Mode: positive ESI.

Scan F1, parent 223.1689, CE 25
223.169 100.0 C14H23O2+ (precursor)
95.086 79.8 C7H11+ loss of C7H12O2
177.090 72.1
205.123 61.9
135.080 61.5 C9H11O+ loss of C5H12O
109.064 58.3 C7H9O+ loss of C7H14O
144.899 56.7
149.022 56.0
121.101 49.5 C9H13+ loss of C5H10O2
109.101 46.8 C8H13+ loss of C6H10O2
ID: Composition C14H23O2+; not identified further. (p = 0.92). RT = 1377 s.
Candidates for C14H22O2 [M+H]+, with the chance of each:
- 0.32 Rishitin, C=C(C)C1CCC2=C(C1)C(C)C(O)C(O)C2
- 0.03 C=C1CCC2C(C)(C)C1C1(O)CCCC21O
- 0.65 something else

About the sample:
MS platform: Thermo Q Exactive Plus Orbitrap
Run details: method: positive mode, reversed phase C18; run type: pooled QC; chromatography: Reversed phase; ACQUITY UPLC CSH C18 (100 x 2.1mm,1.7um); material: Liver
Data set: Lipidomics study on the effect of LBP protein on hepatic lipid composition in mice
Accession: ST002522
